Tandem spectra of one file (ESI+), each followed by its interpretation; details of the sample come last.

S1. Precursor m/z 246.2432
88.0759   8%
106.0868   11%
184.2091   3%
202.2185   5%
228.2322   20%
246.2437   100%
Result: Ion formula C14H32NO2+; adduct and structure open. Elutes at 5.0 min.
Assigned peaks: 228.2322: C14H30NO+ loss of H2O; 246.2437: precursor

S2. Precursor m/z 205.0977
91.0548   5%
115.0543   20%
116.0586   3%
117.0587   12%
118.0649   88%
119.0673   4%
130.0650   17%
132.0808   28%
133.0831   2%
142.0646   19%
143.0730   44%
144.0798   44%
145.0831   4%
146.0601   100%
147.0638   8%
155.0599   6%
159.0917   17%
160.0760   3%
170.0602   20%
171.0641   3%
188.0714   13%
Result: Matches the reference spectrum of Tryptophan. Formula C11H12N2O2, ion [M+H]+, structure NC(Cc1c[nH]c2ccccc12)C(=O)O. A positional isomer or stereoisomer could give the same spectrum. Elutes at 0.9 min.
Assigned peaks: 91.0548: C7H7+; 115.0543: C9H7+ loss of C2H6N2O2; 118.0649: C8H8N+ (*c1c[nH]c2ccccc12); 130.0650: C9H8N+ indolylmethyl (quinolinium); 132.0808: C9H10N+ (*Cc1c[nH]c2ccccc12); 142.0646: C10H8N+ loss of CH5NO2; 143.0730: C10H9N+•; 146.0601: C9H8NO+ loss of C2H5NO; 159.0917: C10H11N2+ tryptophan immonium; 170.0602: C11H8NO+ loss of H2O + NH3; 188.0714: C11H10NO2+ loss of NH3

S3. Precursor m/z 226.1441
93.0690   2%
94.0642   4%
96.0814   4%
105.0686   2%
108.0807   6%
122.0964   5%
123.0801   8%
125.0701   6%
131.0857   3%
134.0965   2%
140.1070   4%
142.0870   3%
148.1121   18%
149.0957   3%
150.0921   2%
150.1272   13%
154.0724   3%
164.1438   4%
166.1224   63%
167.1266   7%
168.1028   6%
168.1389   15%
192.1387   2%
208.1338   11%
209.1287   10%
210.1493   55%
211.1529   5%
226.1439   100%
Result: C12H20NO3+; most likely C12H19NO3 as [M+H]+. No structure assigned. Elutes at 0.4 min.
Assigned peaks: 94.0642: C6H8N+; 96.0814: C6H10N+; 108.0807: C7H10N+; 122.0964: C8H12N+; 123.0801: C8H11O+; 131.0857: C10H11+ loss of C2H9NO3; 140.1070: C8H14NO+ loss of C4H6O2; 142.0870: C7H12NO2+ loss of C5H8O; 148.1121: C10H14N+ loss of C2H6O3; 149.0957: C10H13O+ loss of C2H7NO2; 150.1272: C10H16N+ loss of C2H4O3; 164.1438: C11H18N+ loss of CH2O3; 166.1224: C10H16NO+ loss of C2H4O2; 168.1028: C9H14NO2+ loss of C3H6O; 168.1389: C10H18NO+ loss of C2H2O2; 208.1338: C12H18NO2+ loss of H2O; 226.1439: precursor

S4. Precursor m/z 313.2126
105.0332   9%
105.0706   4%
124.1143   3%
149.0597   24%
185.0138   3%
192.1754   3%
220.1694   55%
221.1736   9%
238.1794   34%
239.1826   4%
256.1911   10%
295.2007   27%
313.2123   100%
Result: Ion formula probably C16H29N2O4+. Elutes at 1.0 min.
Assigned peaks: 105.0332: C7H5O+; 105.0706: C8H9+; 149.0597: C9H9O2+; 192.1754: C13H22N+; 220.1694: C14H22NO+ loss of C2H7NO3; 238.1794: C14H24NO2+ loss of C2H5NO2; 256.1911: C14H26NO3+ loss of C2H3NO; 295.2007: C16H27N2O3+ loss of H2O; 313.2123: precursor

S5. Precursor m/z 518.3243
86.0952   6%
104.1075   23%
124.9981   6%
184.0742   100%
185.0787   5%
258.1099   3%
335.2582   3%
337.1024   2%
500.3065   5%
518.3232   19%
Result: [M+H]+ of LPC 18:3, C26H48NO7P (rule-based lipid annotation). Elutes at 6.5 min.
Assigned peaks: 104.1075: C5H14NO+; 184.0742: C5H15NO4P+; 518.3232: precursor

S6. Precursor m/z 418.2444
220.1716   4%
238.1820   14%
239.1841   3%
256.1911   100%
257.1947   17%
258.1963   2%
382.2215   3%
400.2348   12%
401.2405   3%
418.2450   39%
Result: C20H36NO8+; most likely C20H35NO8 as [M+H]+. No structure assigned. Elutes at 1.5 min.
Assigned peaks: 256.1911: C14H26NO3+; 400.2348: C20H34NO7+ loss of H2O; 418.2450: precursor

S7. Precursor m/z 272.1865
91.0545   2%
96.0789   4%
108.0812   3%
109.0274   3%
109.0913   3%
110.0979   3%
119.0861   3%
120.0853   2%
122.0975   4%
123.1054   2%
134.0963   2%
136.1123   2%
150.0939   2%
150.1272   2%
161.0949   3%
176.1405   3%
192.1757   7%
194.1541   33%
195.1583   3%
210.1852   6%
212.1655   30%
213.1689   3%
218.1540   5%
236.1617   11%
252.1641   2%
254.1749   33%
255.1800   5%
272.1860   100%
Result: C14H26NO4+; most likely C14H25NO4 as [M+H]+. No structure assigned. Elutes at 0.5 min.
Assigned peaks: 91.0545: C7H7+; 108.0812: C7H10N+; 119.0861: C9H11+; 134.0963: C9H12N+; 136.1123: C9H14N+; 150.1272: C10H16N+; 192.1757: C13H22N+ loss of CH4O4; 194.1541: C12H20NO+ loss of C2H6O3; 210.1852: C13H24NO+ loss of CH2O3; 212.1655: C12H22NO2+ loss of C2H4O2; 218.1540: C14H20NO+ loss of 3 H2O; 254.1749: C14H24NO3+ loss of H2O; 272.1860: precursor

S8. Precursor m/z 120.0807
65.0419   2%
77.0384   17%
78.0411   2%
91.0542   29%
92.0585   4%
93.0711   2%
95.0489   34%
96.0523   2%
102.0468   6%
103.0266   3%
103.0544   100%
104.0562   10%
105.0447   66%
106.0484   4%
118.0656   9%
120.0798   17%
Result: Ion formula C8H10N+; adduct and structure open. Elutes at 0.5 min.
Assigned peaks: 77.0384: C6H5+ loss of C2H5N; 91.0542: C7H7+ loss of CH3N; 103.0544: C8H7+ loss of NH3; 120.0798: precursor

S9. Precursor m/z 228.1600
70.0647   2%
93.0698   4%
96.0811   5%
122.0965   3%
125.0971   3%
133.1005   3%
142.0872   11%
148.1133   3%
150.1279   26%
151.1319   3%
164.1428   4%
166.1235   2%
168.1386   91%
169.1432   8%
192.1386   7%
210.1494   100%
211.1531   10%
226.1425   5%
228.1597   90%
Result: C12H22NO3+; most likely C12H21NO3 as [M+H]+. No structure assigned. Elutes at 0.4 min.
Assigned peaks: 93.0698: C7H9+; 96.0811: C6H10N+; 142.0872: C7H12NO2+ loss of C5H10O; 150.1279: C10H16N+ loss of C2H6O3; 168.1386: C10H18NO+ loss of C2H4O2; 192.1386: C12H18NO+ loss of 2 H2O; 210.1494: C12H20NO2+ loss of H2O; 228.1597: precursor

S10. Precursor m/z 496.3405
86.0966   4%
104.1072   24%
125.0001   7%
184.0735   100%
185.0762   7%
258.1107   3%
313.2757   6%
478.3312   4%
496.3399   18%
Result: LPC 16:0, C24H50NO7P, [M+H]+; lysophosphatidylcholine by its class-specific fragments. Elutes at 7.0 min.
Assigned peaks: 104.1072: C5H14NO+; 125.0001: C2H6O4P+; 184.0735: C5H15NO4P+; 478.3312: C24H49NO6P+ loss of H2O; 496.3399: precursor

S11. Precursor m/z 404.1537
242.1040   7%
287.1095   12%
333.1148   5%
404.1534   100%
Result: C15H27NNaO10+; most likely C15H27NO10 as [M+Na]+. No structure assigned. Elutes at 0.7 min.
Assigned peaks: 287.1095: C11H20NaO7+; 333.1148: C12H22NaO9+ loss of C3H5NO; 404.1534: precursor
Structure candidates for C15H27NO10 [M+Na]+, most likely first: CC(C)(COC1OC(CO)C(O)C(O)C1O)C(O)C(=O)NCCC(=O)O (0.19); none of these (0.81)

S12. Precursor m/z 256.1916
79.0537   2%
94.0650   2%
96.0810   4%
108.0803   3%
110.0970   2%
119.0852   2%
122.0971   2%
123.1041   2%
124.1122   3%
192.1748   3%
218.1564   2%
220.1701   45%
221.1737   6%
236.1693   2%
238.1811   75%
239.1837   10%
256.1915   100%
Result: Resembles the [M+H]+ spectrum of delta-Undecalactone (CCCCCCC1CCCC(=O)O1, m/z 185.1536); the precursor differs by +C3H5NO. Formula C14H25NO3, [M+H]+. Treat the relationship as a lead only. Elutes at 2.7 min.
Assigned peaks: 220.1701: C14H22NO+ loss of 2 H2O; 238.1811: C14H24NO2+ loss of H2O; 256.1915: precursor

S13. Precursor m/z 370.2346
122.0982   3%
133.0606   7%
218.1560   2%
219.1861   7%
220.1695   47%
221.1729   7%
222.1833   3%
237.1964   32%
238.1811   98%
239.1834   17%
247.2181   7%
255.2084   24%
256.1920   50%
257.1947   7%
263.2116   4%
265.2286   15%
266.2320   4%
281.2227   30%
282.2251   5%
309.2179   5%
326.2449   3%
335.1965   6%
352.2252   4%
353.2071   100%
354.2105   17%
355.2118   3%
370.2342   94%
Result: C18H32N3O5+; most likely C18H31N3O5 as [M+H]+. No structure assigned. Elutes at 0.7 min.
Assigned peaks: 133.0606: C4H9N2O3+; 219.1861: C14H23N2+; 220.1695: C14H22NO+; 237.1964: C14H25N2O+; 238.1811: C14H24NO2+; 247.2181: C16H27N2+; 256.1920: C14H26NO3+; 263.2116: C16H27N2O+; 265.2286: C16H29N2O+; 281.2227: C16H29N2O2+ loss of C2H3NO3; 309.2179: C17H29N2O3+ loss of CH3NO2; 335.1965: C18H27N2O4+ loss of H2O + NH3; 353.2071: C18H29N2O5+ loss of NH3; 370.2342: precursor

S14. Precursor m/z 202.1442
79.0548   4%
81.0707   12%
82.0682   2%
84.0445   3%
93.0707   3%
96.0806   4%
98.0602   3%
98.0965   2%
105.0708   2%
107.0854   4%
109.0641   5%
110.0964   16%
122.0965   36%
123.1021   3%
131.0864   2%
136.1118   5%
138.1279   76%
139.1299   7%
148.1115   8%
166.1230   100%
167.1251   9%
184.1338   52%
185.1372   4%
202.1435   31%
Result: C10H20NO3+; most likely C10H19NO3 as [M+H]+. No structure assigned. Elutes at 0.4 min.
Assigned peaks: 79.0548: C6H7+; 81.0707: C6H9+; 96.0806: C6H10N+; 107.0854: C8H11+ loss of C2H9NO3; 109.0641: C7H9O+ loss of C3H11NO2; 110.0964: C7H12N+ loss of C3H8O3; 122.0965: C8H12N+ loss of C2H8O3; 136.1118: C9H14N+ loss of CH6O3; 138.1279: C9H16N+ loss of CH2O2 + H2O; 148.1115: C10H14N+ loss of 3 H2O; 166.1230: C10H16NO+ loss of 2 H2O; 184.1338: C10H18NO2+ loss of H2O; 202.1435: precursor

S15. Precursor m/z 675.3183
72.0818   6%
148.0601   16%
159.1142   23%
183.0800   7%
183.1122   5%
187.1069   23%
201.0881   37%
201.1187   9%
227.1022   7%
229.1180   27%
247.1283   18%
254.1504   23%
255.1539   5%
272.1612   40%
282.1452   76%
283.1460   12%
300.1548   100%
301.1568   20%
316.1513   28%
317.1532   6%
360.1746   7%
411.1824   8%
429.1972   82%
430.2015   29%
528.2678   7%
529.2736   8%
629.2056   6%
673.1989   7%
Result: C28H47N6O13+; most likely C28H46N6O13 as [M+H]+. No structure assigned. Elutes at 3.4 min.
Assigned peaks: 148.0601: C5H10NO4+; 183.0800: C13H11O+; 183.1122: C9H15N2O2+; 187.1069: C8H15N2O3+; 227.1022: C10H15N2O4+; 229.1180: C10H17N2O4+; 247.1283: C10H19N2O5+; 254.1504: C12H20N3O3+; 272.1612: C12H22N3O4+; 282.1452: C13H20N3O4+; 300.1548: C13H22N3O5+; 316.1513: C13H22N3O6+; 411.1824: C13H27N6O9+
Structure candidates for C28H46N6O13 [M+H]+, most likely first: CC(=O)NC(C)C(=O)NC(CO)C(=O)NC(C(=O)NC(CCC(=O)O)C(=O)NC(C(=O)NC(CCC(=O)O)C(=O)O)C(C)C)C(C)C (in silico) (0.15); none of these (0.85)

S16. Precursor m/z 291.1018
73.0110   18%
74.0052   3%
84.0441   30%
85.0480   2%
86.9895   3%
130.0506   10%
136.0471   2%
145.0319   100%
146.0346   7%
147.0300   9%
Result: C11H18N2O5S, [M+H]+: Glutamyl-S-allylcysteine or an isomer (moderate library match). C=CCSCC(NC(=O)CCC(N)C(=O)O)C(=O)O. Elutes at 0.8 min.
Assigned peaks: 73.0110: C3H5S+; 74.0052: C2H4NS+; 84.0441: C4H6NO+; 130.0506: C5H8NO3+; 145.0319: C6H9O2S+

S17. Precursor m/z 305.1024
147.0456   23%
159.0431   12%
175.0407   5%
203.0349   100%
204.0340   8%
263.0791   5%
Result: C16H16O6, seen as [M+H]+. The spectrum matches Oxypeucedanin, CC(C)(O)C(O)COc1c2ccoc2cc2oc(=O)ccc12 (MSI level 2). Elutes at 4.5 min.
Assigned peaks: 203.0349: C11H7O4+ (*Oc1c2ccoc2cc2oc(=O)ccc12)

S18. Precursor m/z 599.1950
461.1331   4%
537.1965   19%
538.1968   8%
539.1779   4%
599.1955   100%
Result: C25H36NaO15+; most likely C25H36O15 as [M+Na]+. No structure assigned. Elutes at 3.5 min.
Assigned peaks: 537.1965: C24H34NaO12+ loss of CH2O3; 539.1779: C25H31O13+ loss of H5NaO2; 599.1955: precursor
Structure candidates for C25H36O15 [M+Na]+, most likely first: CC(O)(CC(=O)O)CC(=O)OCC1OC(OCCc2ccc(O)cc2)C(OC2OCC(O)(CO)C2O)C(O)C1O (0.49); CC(O)(CC(=O)O)CC(=O)OCC1OC(OCCc2ccc(O)cc2)C(O)C(OC2OCC(O)C(O)C2O)C1O (in silico) (0.04); none of these (0.47)

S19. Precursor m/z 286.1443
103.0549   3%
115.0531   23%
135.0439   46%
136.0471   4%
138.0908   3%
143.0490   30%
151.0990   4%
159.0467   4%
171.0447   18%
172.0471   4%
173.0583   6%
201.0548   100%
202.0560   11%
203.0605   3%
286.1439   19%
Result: [M+H]+ of Piperine (C17H19NO3); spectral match. O=C(C=CC=Cc1ccc2c(c1)OCO2)N1CCCCC1. Elutes at 6.1 min.
Assigned peaks: 135.0439: C8H7O2+; 143.0490: C10H7O+; 171.0447: C11H7O2+; 201.0548: C12H9O3+ (*C(=O)C=CC=Cc1ccc2c(c1)OCO2); 286.1439: precursor

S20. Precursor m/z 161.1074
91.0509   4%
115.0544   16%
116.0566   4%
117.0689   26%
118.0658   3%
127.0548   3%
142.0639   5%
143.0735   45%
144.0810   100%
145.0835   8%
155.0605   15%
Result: Ion formula C10H13N2+; adduct and structure open. Class: Indoles and derivatives. Elutes at 1.3 min.
Assigned peaks: 115.0544: C9H7+ loss of CH6N2; 117.0689: C9H9+ loss of CH4N2; 143.0735: C10H9N+•; 144.0810: C10H10N+ loss of NH3

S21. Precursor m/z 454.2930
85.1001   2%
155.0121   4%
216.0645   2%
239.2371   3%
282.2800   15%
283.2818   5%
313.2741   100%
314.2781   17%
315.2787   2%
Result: LPE 16:0, C21H44NO7P, [M+H]+; lysophosphatidylethanolamine by its class-specific fragments. Elutes at 7.0 min.
Assigned peaks: 282.2800: C18H36NO+; 313.2741: C19H37O3+

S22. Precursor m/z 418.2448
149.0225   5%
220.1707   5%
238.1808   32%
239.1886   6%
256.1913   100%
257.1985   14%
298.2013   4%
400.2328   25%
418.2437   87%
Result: C20H36NO8+; most likely C20H35NO8 as [M+H]+. No structure assigned. Elutes at 2.0 min.
Assigned peaks: 149.0225: C8H5O3+; 220.1707: C14H22NO+; 238.1808: C14H24NO2+; 256.1913: C14H26NO3+; 298.2013: C16H28NO4+; 400.2328: C20H34NO7+ loss of H2O; 418.2437: precursor

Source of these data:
Source given for the study: food metagenome
Mass spectrometer: maXis
Extract: ethanol
Treatment: raw
Method: dilution 1x
Material: papaya salad
Study: GFOP - Food - Plate16 fruit/veg
